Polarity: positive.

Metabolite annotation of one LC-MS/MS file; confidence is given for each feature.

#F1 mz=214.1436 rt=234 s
86.0963 / 0.11
88.0759 / 0.08
126.1280 / 0.43 C8H16N+ (C3H4O3 lost)
150.1280 / 0.12
168.1385 / 1.00 C10H18NO+ (CH2O2 lost)
172.1335 / 0.37 C9H18NO2+ (C2H2O lost)
214.1441 / 0.68 C11H20NO3+ (precursor)
What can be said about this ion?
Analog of 1-acetamido-4-methylcyclohexane-1-carboxylic acid (CC(=O)NC1(C(=O)O)CCC(C)CC1); mass difference +14.0157, +CH2. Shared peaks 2, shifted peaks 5. Formula C11H19NO3, [M+H]+. The formula is firmer than the structure.

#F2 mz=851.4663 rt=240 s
70.0655 / 0.53 C4H8N+
72.0811 / 0.04 C4H10N+
86.0966 / 0.34 C5H12N+
120.0809 / 0.60 C8H10N+
141.1024 / 0.39 C7H13N2O+
157.1337 / 0.08 C8H17N2O+
169.0974 / 1.00 C8H13N2O2+
177.1024 / 0.05 C10H13N2O+
185.1285 / 0.06 C9H17N2O2+
207.1134 / 0.08 C11H15N2O2+
217.0974 / 0.12 C12H13N2O2+
217.1342 / 0.04 C13H17N2O+
235.1080 / 0.07 C12H15N2O3+
245.1861 / 0.17 C12H25N2O3+
274.1188 / 0.18 C14H16N3O3+
282.1810 / 0.25 C14H24N3O3+
292.1288 / 0.06 C14H18N3O4+
411.2040 / 0.07
413.2763 / 0.41
What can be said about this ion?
Composition C43H63N8O10+; not identified further.

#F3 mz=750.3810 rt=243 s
70.0656 / 0.39 C4H8N+
72.0813 / 0.22 C4H10N+
74.0601 / 0.06 C3H8NO+
84.0445 / 0.06 C4H6NO+
84.0810 / 0.18 C5H10N+
86.0966 / 1.00 C5H12N+
102.0556 / 0.06 C4H8NO2+
110.0714 / 0.23 C5H8N3+
120.0810 / 0.86 C8H10N+
129.1024 / 0.17 C6H13N2O+
130.0652 / 0.06 C9H8N+
130.0871 / 0.06 C6H12NO2+
132.0810 / 0.04 C9H10N+
136.0758 / 0.06 C8H10NO+
143.1184 / 0.09 C7H15N2O+
144.0814 / 0.09 C10H10N+
159.0918 / 0.89 C10H11N2+
170.0612 / 0.05
217.0980 / 0.06 C12H13N2O2+
235.1087 / 0.20 C12H15N2O3+
263.1028 / 0.48
301.1543 / 0.47 C17H21N2O3+
318.1802 / 0.31
320.1249 / 0.64
357.1925 / 0.06
405.2129 / 0.20
433.2104 / 0.05
638.3828 / 0.05
Annotation?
C38H52N7O9+; most likely C38H51N7O9 as [M+H]+. No structure assigned.

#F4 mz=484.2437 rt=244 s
83.0857 / 0.06 C6H11+
126.0915 / 0.08 C7H12NO+
152.0706 / 0.09 C8H10NO2+
271.1446 / 0.09 C16H19N2O2+
331.1653 / 0.30 C18H23N2O4+
332.1691 / 0.05
359.1607 / 1.00 C19H23N2O5+
360.1641 / 0.17
484.2440 / 0.04 C26H34N3O6+ (precursor)
What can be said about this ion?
Composition C26H34N3O6+; not identified further.

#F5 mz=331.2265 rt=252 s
67.0546 / 0.14
81.0701 / 0.33
83.0857 / 0.16
93.0701 / 0.35
95.0856 / 0.30 C7H11+
105.0701 / 0.31 C8H9+
107.0856 / 0.32 C8H11+
109.1012 / 0.29 C8H13+
119.0857 / 0.34 C9H11+
121.1013 / 0.34 C9H13+
131.0857 / 0.15 C10H11+
133.1013 / 0.38 C10H13+
135.1170 / 0.58 C10H15+
145.1015 / 0.22 C11H13+
147.1170 / 0.80 C11H15+
149.1327 / 0.38 C11H17+
151.0755 / 0.35 C9H11O2+
157.1014 / 0.14 C12H13+
159.1171 / 0.38 C12H15+
161.1327 / 1.00 C12H17+
171.1167 / 0.15 C13H15+
173.1330 / 0.16 C13H17+
175.1485 / 0.43 C13H19+
185.1322 / 0.18 C14H17+
195.1019 / 0.22
203.1067 / 0.16 C13H15O2+
217.1228 / 0.13 C14H17O2+
231.1386 / 0.23 C15H19O2+
253.1956 / 0.17 C19H25+ (C2H6O3 lost)
255.2110 / 0.19
267.2107 / 0.40
285.2212 / 0.14
295.2056 / 0.22 C21H27O+ (2 H2O lost)
313.2160 / 0.94 C21H29O2+ (H2O lost)
315.0494 / 0.23
331.2268 / 1.00 C21H31O3+ (precursor)
Which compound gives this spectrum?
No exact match. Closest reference: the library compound, CC(CC(=O)O)C1CCC2C3CC(O)C4CC(O)CCC4(C)C3CCC12C ([M+H-H2O]+ 361.2737), shifted by -30.0470 (-C2H6). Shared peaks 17, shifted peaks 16. That gives C21H31O3+. The link is tentative.

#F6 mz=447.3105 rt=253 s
69.0704 / 0.18 C5H9+
79.0546 / 0.20 C6H7+
81.0702 / 0.77 C6H9+
93.0703 / 0.37 C7H9+
95.0856 / 0.68 C7H11+
99.0803 / 0.17
101.0599 / 0.73 C5H9O2+
105.0702 / 0.37 C8H9+
107.0857 / 0.47 C8H11+
109.0650 / 0.19
109.1015 / 0.51 C8H13+
111.0803 / 0.19 C7H11O+
119.0856 / 0.32 C9H11+
121.1015 / 0.43 C9H13+
123.0805 / 0.49 C8H11O+
133.1015 / 0.53 C10H13+
135.1171 / 0.38 C10H15+
139.0759 / 0.16
145.1018 / 0.40 C11H13+
147.1169 / 0.36 C11H15+
149.1330 / 0.18 C11H17+
157.1012 / 0.17 C12H13+
159.1174 / 0.50 C12H15+
161.1332 / 0.19 C12H17+
171.1170 / 0.20 C13H15+
185.1328 / 0.16 C14H17+
251.1799 / 0.16
253.1946 / 0.73
269.1894 / 0.73 C19H25O+
271.2061 / 0.55 C19H27O+
283.2417 / 0.17
287.2017 / 0.17
393.2782 / 0.76 C27H37O2+ (3 H2O lost)
399.2908 / 0.34
411.2893 / 1.00 C27H39O3+ (2 H2O lost)
429.3038 / 0.75
What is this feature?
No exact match. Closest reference: cholic acid, CC(CCC(=O)O)C1CCC2C3C(O)CC4CC(O)CCC4(C)C3CC(O)C12C ([M+H-H2O]+ 391.2843), shifted by +56.0262 (+C3H4O). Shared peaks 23, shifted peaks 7. That gives C27H43O5+. Treat the relationship as a lead only.

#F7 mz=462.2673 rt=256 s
67.0547 / 0.07 C5H7+
81.0700 / 0.29 C6H9+
85.0649 / 0.06 C5H9O+
86.0967 / 0.07
93.0700 / 0.16 C7H9+
95.0856 / 0.17 C7H11+
105.0701 / 0.18 C8H9+
107.0859 / 0.20 C8H11+
109.1016 / 0.14 C8H13+
119.0860 / 0.15 C9H11+
121.1011 / 0.16 C9H13+
123.0807 / 0.08
126.0221 / 1.00 C2H8NO3S+
133.1015 / 0.08 C10H13+
135.1169 / 0.07 C10H15+
145.1015 / 0.14 C11H13+
147.1171 / 0.17 C11H15+
159.1172 / 0.28 C12H15+
161.1327 / 0.14 C12H17+
171.1169 / 0.07 C13H15+
173.1328 / 0.06 C13H17+
185.1327 / 0.18 C14H17+
187.1478 / 0.08 C14H19+
197.1327 / 0.08 C15H17+
199.1483 / 0.33 C15H19+
208.0646 / 0.20 C7H14NO4S+
209.1332 / 0.27 C16H17+
211.1491 / 0.14 C16H19+
213.1647 / 0.22 C16H21+
225.1641 / 0.07 C17H21+
227.1442 / 0.30 C16H19O+
227.1797 / 0.08 C17H23+
319.2421 / 0.37 C24H31+
324.1088 / 0.06
337.2532 / 0.68 C24H33O+
462.2682 / 0.65 C26H40NO4S+ (precursor)
Identity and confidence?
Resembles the [M+H-2H2O]+ spectrum of (((7a,12b)-7,12-dihydroxy-24-oxocholan-24-yl)amino)ethanesulfonic acid (CC(CCC(=O)NCCS(=O)(=O)O)C1CCC2C3C(O)CC4CCCCC4(C)C3CC(O)C12C, m/z 464.2829); the precursor differs by -H2. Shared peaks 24, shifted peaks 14. Ion formula C26H40NO4S+. The formula is firmer than the structure.

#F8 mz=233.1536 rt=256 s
95.0855 / 0.04 C7H11+
119.0862 / 0.04 C9H11+
131.0863 / 0.05 C10H11+
145.1010 / 0.06 C11H13+ (C4H8O2 lost)
191.1443 / 0.04
203.1772 / 0.04
210.9514 / 0.07
215.1430 / 0.31 C15H19O+ (H2O lost)
233.1541 / 1.00 C15H21O2+ (precursor)
Identity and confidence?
Composition C15H21O2+; not identified further.

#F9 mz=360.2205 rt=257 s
61.0111 / 0.10 C2H5S+
67.0547 / 0.17 C5H7+
81.0701 / 0.40 C6H9+
91.0543 / 0.12 C7H7+
93.0701 / 0.12 C7H9+
95.0856 / 0.45 C7H11+
107.0856 / 0.13 C8H11+
109.1014 / 0.23 C8H13+
119.0856 / 0.16 C9H11+
121.0650 / 0.10 C8H9O+
121.1013 / 0.22 C9H13+
131.0857 / 0.24 C10H11+
133.1014 / 0.14 C10H13+
135.0806 / 0.15 C9H11O+
137.0961 / 0.11 C9H13O+
145.1013 / 0.22 C11H13+
149.0963 / 0.21 C10H13O+
163.1120 / 0.18 C11H15O+
187.1484 / 0.27 C14H19+
201.1639 / 0.28 C15H21+
211.1485 / 0.33 C16H19+
219.1749 / 0.13 C15H23O+
223.1698 / 0.29 C14H23O2+
229.1591 / 0.29 C16H21O+
237.1852 / 0.34 C15H25O2+
247.1695 / 1.00 C16H23O2+
265.1799 / 0.18 C16H25O3+ (C2H9NOS lost)
279.1415 / 0.29 C16H23O2S+ (C2H11NO2 lost)
283.1942 / 0.10
297.1228 / 0.14
297.1521 / 0.13 C16H25O3S+ (C2H9NO lost)
315.1623 / 0.11 C16H27O4S+ (C2H7N lost)
325.1833 / 0.20 C18H29O3S+ (H2O + NH3 lost)
329.1492 / 0.13
343.1944 / 0.59 C18H31O4S+ (NH3 lost)
360.2213 / 0.21 C18H34NO4S+ (precursor)
What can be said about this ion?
Best ion formula, uncertain: C18H34NO4S+.

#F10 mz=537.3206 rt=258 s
60.0812 / 0.25 C3H10N+
67.0547 / 0.05 C5H7+
81.0700 / 0.08 C6H9+
83.0856 / 0.05 C6H11+
85.0286 / 1.00 C4H5O2+
95.0855 / 0.12 C7H11+
107.0855 / 0.06 C8H11+
109.1013 / 0.10 C8H13+
121.1014 / 0.10 C9H13+
123.1169 / 0.05 C9H15+
126.0221 / 0.64 C2H8NO3S+
133.1011 / 0.04 C10H13+
135.1168 / 0.08 C10H15+
144.1019 / 0.24 C7H14NO2+
149.1326 / 0.05 C11H17+
162.1122 / 0.06 C7H16NO3+
205.1951 / 0.09 C15H25+
223.2060 / 0.07 C15H27O+
268.2269 / 0.06 C16H30NO2+
287.2211 / 0.23 C16H31O4+
358.2048 / 0.11 C18H32NO4S+
376.2159 / 0.08 C18H34NO5S+
411.3224 / 0.10 C23H43N2O4+
412.3061 / 0.46 C23H42NO5+
413.3091 / 0.04
537.3206 / 0.75 C25H49N2O8S+ (precursor)
Identity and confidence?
C25H49N2O8S+; most likely C25H48N2O8S as [M+H]+. No structure assigned.
Chance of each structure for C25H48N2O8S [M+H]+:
C[N+](C)(C)CC(CC(=O)[O-])OC(=O)CCCCCCCCCCCCCCC(=O)NCCS(=O)(=O)O (in silico): 21%
something else: 79%

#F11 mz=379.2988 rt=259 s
67.0547 / 0.07 C5H7+
69.0701 / 0.14 C5H9+
81.0703 / 0.30 C6H9+
83.0858 / 0.19 C6H11+
93.0699 / 0.09 C7H9+
95.0855 / 0.26 C7H11+
105.0701 / 0.09 C8H9+
107.0859 / 0.16 C8H11+
109.1015 / 0.31 C8H13+
119.0856 / 0.15 C9H11+
121.1012 / 0.20 C9H13+
126.0221 / 0.21
129.0702 / 0.07 C10H9+
131.0861 / 0.06 C10H11+
135.1174 / 0.14 C10H15+
143.0858 / 0.19 C11H11+
145.1017 / 0.24 C11H13+
157.1012 / 0.15 C12H13+
159.1173 / 0.18 C12H15+
161.1327 / 0.07 C12H17+
169.1010 / 0.07 C13H13+
171.1168 / 0.22 C13H15+
175.1486 / 0.07 C13H19+
183.1169 / 0.08 C14H15+
197.1334 / 0.17 C15H17+
209.1327 / 0.09 C16H17+
211.1488 / 0.07 C16H19+
225.1638 / 0.16 C17H21+
251.1804 / 0.08 C19H23+
253.1955 / 0.16 C19H25+
267.1749 / 0.07 C19H23O+
269.1899 / 0.07 C19H25O+
297.2208 / 0.14 C21H29O+ (C6H10 lost)
361.2328 / 0.07
361.2878 / 0.19 C27H37+ (H2O lost)
379.2996 / 1.00 C27H39O+ (precursor)
Which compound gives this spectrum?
Composition C27H39O+; not identified further. Class: Steroids and steroid derivatives.

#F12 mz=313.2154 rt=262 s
81.0702 / 0.18 C6H9+
83.0857 / 0.06 C6H11+
91.0542 / 0.08 C7H7+
93.0698 / 0.13 C7H9+
95.0856 / 0.21 C7H11+
105.0698 / 0.11 C8H9+
107.0855 / 0.14 C8H11+
109.1014 / 0.06 C8H13+
119.0856 / 0.08 C9H11+
121.1016 / 0.11 C9H13+
131.0858 / 0.09 C10H11+
133.1013 / 0.16 C10H13+
135.1167 / 0.13 C10H15+
143.0856 / 0.07 C11H11+
145.1012 / 0.10 C11H13+
147.1170 / 0.09 C11H15+
149.1330 / 0.10 C11H17+
151.0756 / 0.11 C9H11O2+
157.1015 / 0.12 C12H13+
159.1169 / 0.17 C12H15+
161.1326 / 0.08 C12H17+
171.1168 / 0.09 C13H15+
175.1481 / 0.07 C13H19+
185.1323 / 0.13 C14H17+
187.1478 / 0.06 C14H19+
199.1480 / 0.09 C15H19+
211.1483 / 0.13 C16H19+
213.1642 / 0.07 C16H21+
225.1641 / 0.07 C17H21+ (C4H8O2 lost)
253.1952 / 0.12 C19H25+ (C2H4O2 lost)
267.2106 / 0.80 C20H27+ (CH2O2 lost)
268.2138 / 0.08
277.1952 / 0.07 C21H25+ (2 H2O lost)
285.2213 / 0.23 C20H29O+ (CO lost)
295.2054 / 0.33 C21H27O+ (H2O lost)
313.2159 / 1.00 C21H29O2+ (precursor)
What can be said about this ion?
Composition C21H29O2+; not identified further.

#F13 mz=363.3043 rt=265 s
69.0702 / 0.10 C5H9+
81.0700 / 0.12 C6H9+
83.0856 / 0.06 C6H11+
95.0855 / 0.12 C7H11+
105.0700 / 0.04 C8H9+
107.0857 / 0.09 C8H11+
109.1013 / 0.20 C8H13+
119.0856 / 0.07 C9H11+
121.1013 / 0.07 C9H13+
131.0858 / 0.03 C10H11+
133.1010 / 0.08 C10H13+
143.0859 / 0.09 C11H11+
145.1015 / 0.11 C11H13+
147.1171 / 0.08 C11H15+
155.0857 / 0.08 C12H11+
157.1014 / 0.04 C12H13+
159.1170 / 0.16 C12H15+
169.1014 / 0.11 C13H13+
171.1167 / 0.04 C13H15+
173.1325 / 0.08 C13H17+
183.1170 / 0.10 C14H15+
197.1321 / 0.13 C15H17+
199.1482 / 0.09 C15H19+
211.1484 / 0.11 C16H19+
225.1636 / 0.11 C17H21+
237.1643 / 0.15 C18H21+
239.1784 / 0.04 C18H23+
251.1796 / 0.52 C19H23+
253.1955 / 0.16 C19H25+
255.2109 / 0.15 C19H27+
265.1960 / 0.04 C20H25+ (C7H14 lost)
281.2254 / 0.26 C21H29+ (C6H10 lost)
307.2414 / 0.07 C23H31+ (C4H8 lost)
327.2314 / 0.08
345.2425 / 0.04
363.3052 / 1.00 C27H39+ (precursor)
Best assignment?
Composition C27H39+; not identified further. This ion alone may not settle the call.

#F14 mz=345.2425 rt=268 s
81.0700 / 0.05
83.0857 / 0.06
93.0699 / 0.06 C7H9+
95.0856 / 0.05 C7H11+
105.0699 / 0.05 C8H9+
107.0854 / 0.08 C8H11+
109.1014 / 0.06 C8H13+
119.0857 / 0.06 C9H11+
121.1011 / 0.06 C9H13+
133.1012 / 0.04 C10H13+
135.1168 / 0.06 C10H15+
143.0857 / 0.08 C11H11+
145.1014 / 0.12 C11H13+
147.1168 / 0.08 C11H15+
157.1013 / 0.06 C12H13+
159.1171 / 0.15 C12H15+
161.1326 / 0.05 C12H17+
171.1171 / 0.13 C13H15+
173.1322 / 0.05 C13H17+
185.1330 / 0.06 C14H17+
199.1483 / 0.04 C15H19+
217.1230 / 0.08 C14H17O2+
239.1797 / 0.05 C18H23+
245.1539 / 0.05 C16H21O2+
251.1796 / 0.05
253.1951 / 0.86 C19H25+ (C3H8O3 lost)
254.2007 / 0.15
271.2047 / 0.04
281.2257 / 0.04
309.2212 / 0.07 C22H29O+ (2 H2O lost)
327.2318 / 1.00 C22H31O2+ (H2O lost)
328.2350 / 0.12
345.2427 / 0.11 C22H33O3+ (precursor)
Which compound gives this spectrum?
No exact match. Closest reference: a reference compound, CC(CCCC(=O)O)C1CCC2C3C(O)CC4CC(O)CCC4(C)C3CC(O)C12C ([M+H-2H2O]+ 387.2894), shifted by -42.0470 (-C3H6). (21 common, 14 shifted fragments) Ion formula C22H33O3+. The scaffold is a hypothesis.

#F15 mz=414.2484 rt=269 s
58.0656 / 0.08 C3H8N+
59.0734 / 0.15
60.0812 / 0.29 C3H10N+
67.0546 / 0.03 C5H7+
69.0702 / 0.08 C5H9+
81.0701 / 0.07 C6H9+
85.0285 / 0.33 C4H5O2+
93.0698 / 0.04 C7H9+
95.0856 / 0.07 C7H11+
102.0911 / 0.03 C5H12NO+
103.0389 / 0.09 C4H7O3+
105.0699 / 0.03 C8H9+
107.0857 / 0.04 C8H11+
109.1014 / 0.03 C8H13+
119.0855 / 0.04 C9H11+
126.0218 / 0.04
133.1013 / 0.03 C10H13+
135.1168 / 0.03 C10H15+
144.1021 / 0.10 C7H14NO2+
145.1007 / 0.03 C11H13+
147.1171 / 0.03 C11H15+
159.1172 / 0.04 C12H15+
161.1328 / 0.04 C12H17+
162.1127 / 0.64 C7H16NO3+
173.1333 / 0.03 C13H17+
255.2109 / 0.05 C19H27+
396.2387 / 0.16 C21H34NO6+ (H2O lost)
397.3110 / 0.03
414.2489 / 1.00 C21H36NO7+ (precursor)
Which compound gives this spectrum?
C21H36NO7+; most likely C21H35NO7 as [M+H]+. No structure assigned.

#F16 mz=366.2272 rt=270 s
81.0702 / 0.07 C6H9+
85.0649 / 0.07 C5H9O+
93.0699 / 0.24 C7H9+
95.0857 / 0.17 C7H11+
105.0700 / 0.07 C8H9+
107.0857 / 0.53 C8H11+
109.1015 / 0.16 C8H13+
111.0803 / 0.06 C7H11O+
119.0855 / 0.08 C9H11+
121.1014 / 0.06 C9H13+
126.0218 / 0.14
133.1011 / 0.13 C10H13+
135.0803 / 0.18 C9H11O+
135.1172 / 0.06 C10H15+
145.1008 / 0.08 C11H13+
153.0913 / 0.21 C9H13O2+
157.1015 / 0.12 C12H13+
159.1170 / 0.44 C12H15+
161.1325 / 0.06 C12H17+
169.1016 / 0.06 C13H13+
171.1169 / 0.11 C13H15+
173.1325 / 0.07 C13H17+
181.0867 / 0.23 C10H13O3+
183.1168 / 0.06 C14H15+
185.1321 / 0.14 C14H17+
197.1330 / 0.07 C15H17+
199.1480 / 0.07 C15H19+
225.1641 / 0.44 C17H21+
249.1636 / 0.13 C19H21+
267.1745 / 0.36 C19H23O+ (CH9NO4 lost)
271.1688 / 0.17 C18H23O2+ (C2H9NO3 lost)
285.1844 / 1.00 C19H25O2+ (CH7NO3 lost)
285.2142 / 0.07
303.1963 / 0.06 C19H27O3+ (CH5NO2 lost)
313.1801 / 0.06 C20H25O3+ (2 H2O + NH3 lost)
331.1901 / 0.17 C20H27O4+ (H2O + NH3 lost)
Best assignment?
C20H32NO5+; most likely C20H28O5 as [M+NH4]+. No structure assigned.

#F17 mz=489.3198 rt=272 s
81.0701 / 0.11 C6H9+
85.0650 / 0.06 C5H9O+
93.0698 / 0.06 C7H9+
95.0854 / 0.13 C7H11+
105.0699 / 0.10 C8H9+
107.0856 / 0.12 C8H11+
109.1013 / 0.11 C8H13+
111.0806 / 0.13 C7H11O+
119.0859 / 0.13 C9H11+
121.1011 / 0.14 C9H13+
123.0802 / 0.06 C8H11O+
131.0856 / 0.06 C10H11+
133.1015 / 0.14 C10H13+
135.1167 / 0.09 C10H15+
145.1014 / 0.12 C11H13+
147.1169 / 0.18 C11H15+
149.1326 / 0.23 C11H17+
157.1014 / 0.06 C12H13+
159.1169 / 0.15 C12H15+
161.1329 / 0.17 C12H17+
162.1124 / 0.18
163.1481 / 0.07 C12H19+
173.1328 / 0.35 C13H17+
175.1483 / 0.11 C13H19+
185.1334 / 0.07 C14H17+
187.1481 / 0.18 C14H19+
191.1432 / 0.37 C13H19O+
203.1428 / 0.04 C14H19O+
205.1591 / 0.09 C14H21O+
209.1532 / 0.13 C13H21O2+
217.1591 / 0.08 C15H21O+
233.1543 / 0.10 C15H21O2+
407.2956 / 0.12 C28H39O2+ (CH6O4 lost)
425.3061 / 0.13 C28H41O3+ (CH2O2 + H2O lost)
447.3453 / 0.06
489.3188 / 1.00 C29H45O6+ (precursor)
Identity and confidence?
C29H45O6+; most likely C29H44O6 as [M+H]+. No structure assigned.
Chance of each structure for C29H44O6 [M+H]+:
CC1(C)CCC2(C(=O)O)CCC3=C(CCC4C3(C)CCC3C4(C)CC(O)C(O)C3(C)C(=O)O)C2C1: 16%
something else: 84%

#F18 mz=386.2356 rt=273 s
61.0111 / 0.32 C2H5S+
67.0546 / 0.50 C5H7+
79.0544 / 0.39 C6H7+
81.0701 / 0.83 C6H9+
87.0264 / 0.37 C4H7S+
91.0542 / 0.46 C7H7+
93.0699 / 0.77 C7H9+
95.0855 / 0.66 C7H11+
105.0699 / 0.52 C8H9+
107.0855 / 0.69 C8H11+
113.0419 / 0.29 C6H9S+
117.0699 / 0.32 C9H9+
119.0855 / 0.56 C9H11+
121.1012 / 0.83 C9H13+
131.0855 / 0.65 C10H11+
133.1012 / 0.88 C10H13+
135.0805 / 0.37 C9H11O+
135.1168 / 0.53 C10H15+
141.0370 / 0.27 C7H9OS+
141.0731 / 0.30 C8H13S+
145.1012 / 0.64 C11H13+
147.1169 / 0.54 C11H15+
149.0962 / 0.45 C10H13O+
155.0525 / 0.32 C8H11OS+
157.1012 / 0.46 C12H13+
159.1169 / 0.40 C12H15+
163.1119 / 0.28 C11H15O+
169.0684 / 0.51 C9H13OS+
171.1169 / 0.50 C13H15+
175.1117 / 0.41 C12H15O+
299.2000 / 0.34 C20H27O2+ (H9NO2S lost)
309.1874 / 0.39 C18H29O2S+ (C2H7NO2 lost)
333.1880 / 1.00 C20H29O2S+ (2 H2O + NH3 lost)
351.1986 / 0.54 C20H31O3S+ (H2O + NH3 lost)
369.2092 / 0.99 C20H33O4S+ (NH3 lost)
386.2363 / 0.60 C20H36NO4S+ (precursor)
Annotation?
Composition C20H36NO4S+; not identified further.
